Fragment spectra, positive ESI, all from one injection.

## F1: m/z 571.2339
85.028; 4 | 103.038; 10 C4H7O3+ | 109.027; 6 C6H5O2+ | 121.064; 5 C8H9O+ | 127.038; 22 C6H7O3+ | 135.080; 13 C9H11O+ |
137.058; 5 C8H9O2+ | 145.049; 17 C6H9O4+ | 149.095; 8 C10H13O+ | 159.115; 4 | 163.074; 15 C10H11O2+ | 173.095; 6 C12H13O+ |
173.131; 13 C13H17+ | 187.110; 38 C13H15O+ | 188.114; 6 | 191.069; 9 C11H11O3+ | 201.126; 49 C14H17O+ | 202.130; 7 |
205.121; 19 C13H17O2+ | 206.125; 4 | 211.110; 4 | 219.137; 21 C14H19O2+ | 229.121; 69 C15H17O2+ | 230.124; 10 |
247.131; 100 C15H19O3+ | 248.135; 16 | 265.144; 4 C15H21O4+ | 569.287; 6
ID: C27H39O13+; most likely C27H38O13 as [M+H]+. No structure assigned. (p = 0.93). Eluted at 254 s.
Ranked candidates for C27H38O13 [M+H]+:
CC(C=CC1(O)C(C)=CC(=O)CC1(C)C)=CC(=O)OC(C)(CC(=O)O)CC(=O)OC1OC(CO)C(O)C(O)C1O (in silico), p=0.11
CC(C=CC1C(C)=CC(=O)CC1(C)C(=O)O)=CCOC1OC(COC(=O)CC(C)(O)CC(=O)O)C(O)C(O)C1O (in silico), p=0.04
not listed, p=0.85

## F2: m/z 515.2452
103.038; 9 | 107.049; 3 C7H7O+ | 107.084; 10 C8H11+ | 109.026; 4 | 121.101; 9 C9H13+ | 127.038; 22 |
133.100; 81 C10H13+ | 134.104; 10 | 135.079; 13 C9H11O+ | 137.095; 65 C9H13O+ | 138.098; 9 | 145.049; 15 C6H9O4+ |
149.096; 3 C10H13O+ | 149.132; 16 C11H17+ | 163.059; 4 | 163.149; 3 C12H19+ | 173.132; 8 C13H17+ | 191.142; 100 C13H19O+ |
192.146; 16 | 209.153; 4 C13H21O2+
ID: Level 3: related to the [M+H]+ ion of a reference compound, CC1=C(C=CC(C)OC2OC(CO)C(O)C(O)C2OC2OCC(O)(CO)C2O)C(C)(C)CC(=O)C1, with +C (+12.0000 Da). Likely C25H38O11, observed as [M+H]+. The scaffold is a hypothesis. Eluted at 264 s.

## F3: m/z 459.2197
85.028; 5 C4H5O2+ | 95.085; 6 C7H11+ | 107.086; 13 C8H11+ | 109.064; 8 C7H9O+ | 109.100; 42 C8H13+ | 119.085; 10 C9H11+ |
121.100; 14 C9H13+ | 123.081; 12 C8H11O+ | 127.038; 10 C6H7O3+ | 133.100; 100 C10H13+ | 134.104; 13 | 135.080; 15 C9H11O+ |
135.116; 68 C10H15+ | 136.120; 9 | 137.095; 98 C9H13O+ | 138.099; 8 | 149.132; 25 C11H17+ | 151.111; 13 C10H15O+ |
151.147; 16 C11H19+ | 173.130; 10 | 175.147; 30 C13H19+ | 191.142; 57 C13H19O+ | 192.147; 7 | 193.158; 50 C13H21O+ |
194.161; 9 | 209.151; 5 | 211.168; 31 C13H23O2+ | 212.174; 7
ID: The ion is C22H35O10+. (p = 1.00). Eluted at 259 s.

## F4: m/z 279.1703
69.071; 6 C5H9+ | 86.097; 100 C5H12N+ (loss of C10H11NO3) | 87.100; 6 | 120.081; 55 C8H10N+ (loss of C7H13NO3) | 121.083; 6 | 166.086; 12 C9H12NO2+ (loss of C6H11NO)
ID: Putatively H-Leu-Phe-OH (C15H22N2O3, [M+H]+): CC(C)CC(N)C(=O)NC(Cc1ccccc1)C(=O)O A positional isomer or stereoisomer could give the same spectrum. Eluted at 198 s.

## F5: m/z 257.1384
105.070; 18 C8H9+ (loss of C5H12O5) | 106.073; 7 | 107.049; 4 C7H7O+ (loss of C6H14O4) | 110.069; 4 | 122.038; 9 | 129.101; 4 |
133.065; 37 C9H9O+ (loss of C4H12O4) | 134.063; 3 | 137.033; 3 | 137.060; 100 C8H9O2+ (loss of C5H12O3) | 138.063; 8 | 163.076; 4 |
165.090; 10 C10H13O2+ (loss of C3H8O3) | 175.073; 3
ID: C13H21O5+; most likely C13H20O5 as [M+H]+. No structure assigned. (p = 0.98). Eluted at 181 s.
Ranked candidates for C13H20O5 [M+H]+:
2-[4-(3-Hydroxypropyl)-2-methoxyphenoxy]-1,3-propanediol, COc1cc(CCCO)ccc1OC(CO)CO, p=0.50
not listed, p=0.50

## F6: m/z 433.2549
125.019; 1 | 331.224; 37 | 332.226; 8 | 333.232; 2 | 355.223; 5 C21H32NaO3+ (loss of C2H6O3) | 356.227; 1 |
373.235; 3 C21H34NaO4+ (loss of C2H4O2) | 431.237; 1 | 433.255; 100 precursor
ID: C23H38NaO6+; most likely C23H38O6 as [M+Na]+. No structure assigned. (p = 0.97). Eluted at 363 s.

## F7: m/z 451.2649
117.068; 1 | 125.021; 2 C4H6NaO3+ | 192.110; 1 | 325.161; 1 C15H26NaO6+ (loss of C8H14O) | 347.216; 1 C19H32NaO4+ (loss of C4H8O3) | 349.235; 18 |
350.237; 4 | 351.178; 1 C17H28NaO6+ (loss of C6H12O) | 351.246; 1 | 373.236; 4 | 374.238; 1 | 391.245; 7 C21H36NaO5+ (loss of C2H4O2) |
392.249; 3 | 393.222; 1 | 433.250; 1 | 448.234; 1 | 449.251; 5 | 451.265; 100 precursor
ID: C23H40NaO7+; most likely C23H40O7 as [M+Na]+. No structure assigned. (p = 0.96). Eluted at 309 s.

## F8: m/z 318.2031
72.082; 11 C4H10N+ | 86.098; 12 C5H12N+ | 114.091; 17 C6H12NO+ | 116.071; 3 | 150.061; 4 | 159.113; 100 C7H15N2O2+ (loss of C7H13NO3) |
160.115; 8 | 173.127; 8 C8H17N2O2+ (loss of C6H11NO3) | 187.111; 4 C13H15O+ (loss of CH13N3O4)
ID: C14H28N3O5+; most likely C14H27N3O5 as [M+H]+. No structure assigned. Class: Carboxylic acids and derivatives. (p = 0.97). Eluted at 156 s.
Ranked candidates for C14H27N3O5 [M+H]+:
Ser-Val-Leu, CC(C)CC(NC(=O)C(NC(=O)C(N)CO)C(C)C)C(=O)O, p=0.15
Ser-Val-Ile, CCC(C)C(NC(=O)C(NC(=O)C(N)CO)C(C)C)C(=O)O, p=0.12
not listed, p=0.73

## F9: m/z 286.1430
112.074; 4 C6H10NO+ (*C(=O)N1CCCCC1) | 115.054; 28 C9H7+ (loss of C8H13NO3) | 135.044; 37 C8H7O2+ (loss of C9H13NO) | 136.045; 5 | 143.048; 27 C10H7O+ (loss of C7H13NO2) | 144.050; 5 |
151.096; 4 | 159.042; 5 | 171.044; 22 C11H7O2+ (loss of C6H13NO) | 173.059; 13 C11H9O2+ (*C=CC=Cc1ccc2c(c1)OCO2) | 201.054; 100 C12H9O3+ (*C(=O)C=CC=Cc1ccc2c(c1)OCO2) | 202.056; 11 |
286.143; 11 precursor
ID: Piperine, C17H19NO3, [M+H]+, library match (level 2). SMILES O=C(C=CC=Cc1ccc2c(c1)OCO2)N1CCCCC1. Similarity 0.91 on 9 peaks. Eluted at 364 s.

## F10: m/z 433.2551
109.101; 2 C8H13+ | 143.072; 2 C7H11O3+ | 195.136; 3 | 331.223; 11 C19H32NaO3+ (loss of C4H6O3) | 332.219; 2 | 333.233; 3 |
355.229; 5 C23H31O3+ (loss of H7NaO3) | 373.234; 6 C21H34NaO4+ (loss of C2H4O2) | 431.237; 5 | 433.255; 100 precursor
ID: C23H38NaO6+; most likely C23H38O6 as [M+Na]+. No structure assigned. (p = 0.93). Eluted at 347 s.

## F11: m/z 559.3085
86.097; 27 C5H12N+ | 102.056; 8 C4H8NO2+ | 129.105; 7 | 133.061; 15 C4H9N2O3+ | 157.133; 9 C8H17N2O+ | 185.129; 15 C9H17N2O2+ |
186.128; 3 | 187.073; 8 | 197.129; 10 C10H17N2O2+ | 199.180; 5 C11H23N2O+ | 204.099; 21 C7H14N3O4+ | 215.139; 100 C10H19N2O3+ |
216.141; 10 | 225.123; 14 C11H17N2O3+ | 227.176; 3 | 243.133; 90 | 244.139; 14 | 310.216; 6 |
311.223; 3 | 314.174; 4 | 317.182; 5 C13H25N4O5+ | 338.206; 8 | 356.218; 23 C17H30N3O5+ | 357.222; 5 |
427.246; 5 | 559.306; 4 precursor
ID: C24H43N6O9+; most likely C24H42N6O9 as [M+H]+. No structure assigned. Class: Carboxylic acids and derivatives. (p = 0.99). Eluted at 172 s.

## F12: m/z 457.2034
107.084; 7 | 109.062; 7 | 120.080; 8 | 121.100; 11 C9H13+ | 127.038; 13 C6H7O3+ | 129.102; 9 |
133.064; 6 C9H9O+ | 133.100; 94 C10H13+ | 134.104; 9 | 135.079; 22 C9H11O+ | 135.115; 5 C10H15+ | 137.095; 100 C9H13O+ |
138.100; 7 | 145.051; 7 C6H9O4+ | 147.116; 7 C11H15+ | 149.131; 34 C11H17+ | 151.109; 12 | 159.028; 8 C6H7O5+ |
163.146; 11 | 165.126; 17 | 173.130; 12 | 177.162; 11 C13H21+ | 191.142; 57 C13H19O+ | 192.142; 10 |
209.153; 35 C13H21O2+ | 210.158; 8 | 233.079; 7 C13H13O4+ | 275.125; 7 C16H19O4+ (loss of C6H14O6)
ID: C22H33O10+; most likely C22H32O10 as [M+H]+. No structure assigned. Class: Fatty Acyls. (p = 0.94). Eluted at 251 s.
Ranked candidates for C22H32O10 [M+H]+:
CC1=CC(=O)CC(C)(C)C1C=CC(C)OC1OC(COC(=O)CC(=O)O)C(O)C(O)C1O (in silico), p=0.19
not listed, p=0.81

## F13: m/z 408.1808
83.086; 10 C6H11+ | 84.082; 7 C5H10N+ | 86.097; 4 | 110.071; 4 C5H8N3+ | 116.017; 26 C4H6NOS+ | 129.071; 3 |
129.103; 14 C6H13N2O+ | 142.031; 4 | 144.012; 33 C5H6NO2S+ | 159.083; 44 | 160.086; 8 | 162.022; 100 C5H8NO3S+ |
163.024; 7 | 170.027; 5 C7H8NO2S+ | 200.142; 5 C14H18N+ | 201.124; 7 C9H17N2O3+ | 262.112; 19 C11H20NO4S+ (loss of C5H10N2O3) | 271.043; 3 |
288.133; 3 | 333.152; 13 | 365.115; 4
ID: C16H30N3O7S+; most likely C16H29N3O7S as [M+H]+. No structure assigned. (p = 0.96). Eluted at 168 s.
Ranked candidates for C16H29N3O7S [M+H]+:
CCCC(CCO)SCC(NC(=O)CCC(N)C(=O)O)C(=O)NCC(=O)O, p=0.30
not listed, p=0.70

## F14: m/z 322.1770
72.081; 12 C4H10N+ | 84.083; 4 | 110.070; 5 | 120.081; 88 C8H10N+ | 121.084; 7 | 129.102; 100 C6H13N2O+ (loss of C10H11NO3) |
130.103; 8 | 131.049; 4 C9H7O+ (loss of C7H17N3O3) | 136.063; 8 | 145.031; 11 | 149.060; 4 C9H9O2+ (loss of C7H15N3O2) | 157.098; 6 |
166.086; 18 C9H12NO2+ (loss of C7H12N2O2) | 177.056; 22 | 177.101; 3 C10H13N2O+ (loss of C6H11NO3)
ID: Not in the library, but it fragments like Valylphenylalanine (CC(C)C(N)C(=O)NC(Cc1ccccc1)C(=O)O) offset by +57.0215 = +C2H3NO. Ion C16H24N3O4+, neutral C16H23N3O4. The formula is firmer than the structure. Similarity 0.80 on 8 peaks. Eluted at 196 s.

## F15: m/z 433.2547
119.084; 1 | 121.101; 1 C9H13+ | 123.055; 3 | 133.103; 1 | 147.115; 1 | 149.095; 1 |
171.119; 1 | 195.140; 1 | 199.148; 1 C15H19+ | 281.227; 1 | 299.235; 2 | 329.207; 1 C19H30NaO3+ (loss of C4H8O3) |
331.225; 11 | 332.230; 2 | 333.243; 2 | 355.222; 5 C21H32NaO3+ (loss of C2H6O3) | 356.226; 1 | 357.236; 1 |
373.234; 5 C21H34NaO4+ (loss of C2H4O2) | 374.239; 1 | 375.250; 1 | 431.238; 3 | 433.254; 100 precursor
ID: C23H38NaO6+; most likely C23H38O6 as [M+Na]+. No structure assigned. (p = 0.94). Eluted at 346 s.

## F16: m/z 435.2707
226.121; 1 | 331.224; 1 | 333.169; 1 | 333.239; 17 | 334.243; 4 | 357.239; 7 |
358.242; 2 | 373.233; 1 C21H34NaO4+ (loss of C2H6O2) | 375.250; 7 C21H36NaO4+ (loss of C2H4O2) | 376.253; 1 | 433.254; 4 | 435.271; 100 precursor
ID: C23H40NaO6+; most likely C23H40O6 as [M+Na]+. No structure assigned. (p = 0.97). Eluted at 375 s.

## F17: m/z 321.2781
67.055; 15 C5H7+ | 79.054; 13 C6H7+ | 81.070; 60 C6H9+ | 91.054; 28 C7H7+ | 93.070; 42 C7H9+ | 95.086; 100 C7H11+ |
105.069; 14 C8H9+ | 107.085; 42 C8H11+ | 109.101; 64 C8H13+ | 113.059; 25 C6H9O2+ | 117.070; 13 C9H9+ | 119.086; 27 C9H11+ |
121.101; 62 C9H13+ | 123.117; 25 C9H15+ (loss of C12H22O2) | 131.084; 30 C10H11+ (loss of C11H26O2) | 133.101; 42 C10H13+ (loss of C11H24O2) | 135.117; 38 C10H15+ (loss of C11H22O2) | 137.132; 16 C10H17+ (loss of C11H20O2) |
145.101; 24 C11H13+ (loss of C10H24O2) | 147.114; 36 | 149.130; 13 | 159.119; 17 | 161.132; 13 C12H17+ (loss of C9H20O2) | 163.148; 21 C12H19+ (loss of C9H18O2) |
175.147; 13 C13H19+ (loss of C8H18O2) | 285.255; 16 C21H33+ (loss of 2 H2O) | 303.269; 17 C21H35O+ (loss of H2O) | 321.276; 14 precursor
ID: The ion is C21H37O2+. (p = 1.00). Eluted at 386 s.

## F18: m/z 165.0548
91.055; 81 C7H7+ (loss of C2H2O3) | 92.056; 3 | 103.055; 9 C8H7+ (loss of CH2O3) | 105.044; 5 | 119.049; 100 C8H7O+ (loss of CH2O2) | 120.053; 5 |
120.080; 3 | 147.045; 53 C9H7O2+ (loss of H2O) | 148.049; 6
ID: The ion is C9H9O3+. Class: Cinnamic acids and derivatives. (p = 1.00). Eluted at 194 s.

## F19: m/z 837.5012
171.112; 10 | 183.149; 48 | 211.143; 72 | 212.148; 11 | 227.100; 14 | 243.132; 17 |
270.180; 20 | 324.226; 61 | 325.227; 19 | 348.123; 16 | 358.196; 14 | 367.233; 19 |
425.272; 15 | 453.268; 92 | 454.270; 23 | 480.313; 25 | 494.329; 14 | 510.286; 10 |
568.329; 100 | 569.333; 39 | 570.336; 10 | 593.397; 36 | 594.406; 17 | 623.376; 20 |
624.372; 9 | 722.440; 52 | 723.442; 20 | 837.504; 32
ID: Not annotated. Eluted at 271 s.

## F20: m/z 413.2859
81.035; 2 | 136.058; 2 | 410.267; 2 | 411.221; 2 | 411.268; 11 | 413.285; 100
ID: No confident match or formula. Eluted at 290 s.

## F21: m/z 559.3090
86.097; 21 C5H12N+ | 102.054; 6 C4H8NO2+ | 129.103; 5 C6H13N2O+ | 133.061; 24 C4H9N2O3+ | 157.135; 12 C8H17N2O+ | 185.130; 16 C9H17N2O2+ |
187.072; 17 | 197.128; 14 C10H17N2O2+ | 200.102; 4 | 201.089; 4 | 204.098; 30 C7H14N3O4+ | 205.099; 4 |
215.140; 100 C10H19N2O3+ | 216.142; 13 | 225.125; 9 C11H17N2O3+ | 227.172; 4 | 243.134; 99 | 244.137; 13 |
245.141; 3 | 310.208; 8 C11H28N5O5+ | 317.184; 8 | 338.207; 11 | 356.219; 22 | 357.223; 4 |
427.253; 8 | 559.304; 3 precursor
ID: C24H43N6O9+; most likely C24H42N6O9 as [M+H]+. No structure assigned. Class: Carboxylic acids and derivatives. (p = 0.99). Eluted at 172 s.

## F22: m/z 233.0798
115.054; 6 C9H7+ (loss of C4H6O4) | 116.061; 9 | 128.061; 33 | 129.069; 49 C10H9+ (loss of C3H4O4) | 130.073; 5 | 131.049; 4 |
131.085; 6 C10H11+ (loss of C3H2O4) | 144.056; 18 | 145.062; 5 | 155.059; 15 | 156.058; 4 | 157.071; 12 |
159.080; 30 C11H11O+ (loss of C2H2O3) | 171.044; 10 C11H7O2+ (loss of C2H6O2) | 172.051; 40 | 173.057; 9 | 185.059; 4 | 187.074; 100 C12H11O2+ (loss of CH2O2) |
188.078; 8 | 200.046; 50 | 201.049; 6 | 215.069; 91 C13H11O3+ (loss of H2O) | 216.073; 8 | 233.080; 6 precursor
ID: The ion is C13H13O4+. (p = 1.00). Eluted at 291 s.

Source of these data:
Source given for the study: food metagenome
MS platform: maXis
Sample metadata: extract: ethanol-water; method: C18 reverse phase, positive ESI, maXis Impact HD; material: food
Data set: GFOP - Food - Plate1-26;28
